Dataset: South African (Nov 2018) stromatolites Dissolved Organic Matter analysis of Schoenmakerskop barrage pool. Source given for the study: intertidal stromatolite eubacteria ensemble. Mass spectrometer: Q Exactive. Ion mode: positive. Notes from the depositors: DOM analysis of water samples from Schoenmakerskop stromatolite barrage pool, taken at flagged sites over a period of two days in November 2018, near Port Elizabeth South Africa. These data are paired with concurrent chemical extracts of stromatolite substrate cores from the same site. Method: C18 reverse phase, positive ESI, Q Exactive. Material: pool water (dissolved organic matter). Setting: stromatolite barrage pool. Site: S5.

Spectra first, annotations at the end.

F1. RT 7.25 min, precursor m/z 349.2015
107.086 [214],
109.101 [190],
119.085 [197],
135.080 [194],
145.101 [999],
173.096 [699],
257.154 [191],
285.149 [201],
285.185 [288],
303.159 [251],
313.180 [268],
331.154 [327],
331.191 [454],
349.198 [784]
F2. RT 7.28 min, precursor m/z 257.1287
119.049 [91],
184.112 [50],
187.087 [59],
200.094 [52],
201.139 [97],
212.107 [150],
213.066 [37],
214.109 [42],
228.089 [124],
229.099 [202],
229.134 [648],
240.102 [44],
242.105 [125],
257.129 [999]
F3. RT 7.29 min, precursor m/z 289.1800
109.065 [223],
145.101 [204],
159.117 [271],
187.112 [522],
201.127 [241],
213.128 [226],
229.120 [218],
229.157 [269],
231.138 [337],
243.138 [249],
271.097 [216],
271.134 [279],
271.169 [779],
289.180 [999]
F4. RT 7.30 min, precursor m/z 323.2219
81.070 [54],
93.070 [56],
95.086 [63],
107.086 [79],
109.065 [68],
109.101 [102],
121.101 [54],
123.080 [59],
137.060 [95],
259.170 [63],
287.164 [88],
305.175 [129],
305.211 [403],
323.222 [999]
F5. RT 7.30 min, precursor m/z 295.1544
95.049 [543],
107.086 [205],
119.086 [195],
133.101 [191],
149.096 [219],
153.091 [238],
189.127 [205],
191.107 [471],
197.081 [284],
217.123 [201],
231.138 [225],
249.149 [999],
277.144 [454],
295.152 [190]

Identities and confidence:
F1 (349.2015): Not annotated.
F2 (257.1287): Ion formula C15H17N2O2+; adduct and structure open.
Fragment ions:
  119.049 C8H7O+
  184.112 C13H14N+ (C2H3NO2 lost)
  187.087 C11H11N2O+ (C4H6O lost)
  201.139 C13H17N2+ (C2O2 lost)
  212.107 C14H14NO+ (CH3NO lost)
  213.066 C12H9N2O2+ (C3H8 lost)
  228.089 C13H12N2O2+•
  229.134 C14H17N2O+ (CO lost)
  240.102 C15H14NO2+ (NH3 lost)
  242.105 C14H14N2O2+•
  257.129 C15H17N2O2+ precursor
F3 (289.1800): Ion formula C18H25O3+; adduct and structure open.
Fragment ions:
  109.065 C7H9O+
  145.101 C11H13+
  159.117 C12H15+
  187.112 C13H15O+
  201.127 C14H17O+ (C4H8O2 lost)
  213.128 C15H17O+ (C3H8O2 lost)
  231.138 C15H19O2+ (C3H6O lost)
  243.138 C16H19O2+ (C2H6O lost)
  271.169 C18H23O2+ (H2O lost)
  289.180 C18H25O3+ precursor
F4 (323.2219): Ion formula C19H31O4+; adduct and structure open.
Fragment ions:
  81.070 C6H9+
  93.070 C7H9+
  95.086 C7H11+
  107.086 C8H11+
  109.065 C7H9O+
  109.101 C8H13+
  137.060 C8H9O2+
  259.170 C17H23O2+ (C2H8O2 lost)
  305.211 C19H29O3+ (H2O lost)
  323.222 C19H31O4+ precursor
F5 (295.1544): Ion C16H23O5+, likely [M+H]+ of C16H22O5; structure open.
Possible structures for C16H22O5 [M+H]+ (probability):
  CC1CCC2C3(CC3)C(=O)OC3OC4(C)CCC1C32OO4 0.10
  C=C1C(=O)OC2OC3(C)CCC4C(C)CCC1(C)C24OO3 0.04
  CC1=C(C=O)OC2OC3(C)CCC4C(C)CCC1C24OO3 0.04
  something else 0.82
Fragment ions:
  95.049 C6H7O+
  107.086 C8H11+
  119.086 C9H11+
  149.096 C10H13O+
  153.091 C9H13O2+
  189.127 C13H17O+
  191.107 C12H15O2+
  197.081 C10H13O4+ (C6H10O lost)
  217.123 C14H17O2+ (C2H6O3 lost)
  231.138 C15H19O2+ (CH2O2 + H2O lost)
  249.149 C15H21O3+ (CH2O2 lost)
  277.144 C16H21O4+ (H2O lost)
  295.152 C16H23O5+ precursor
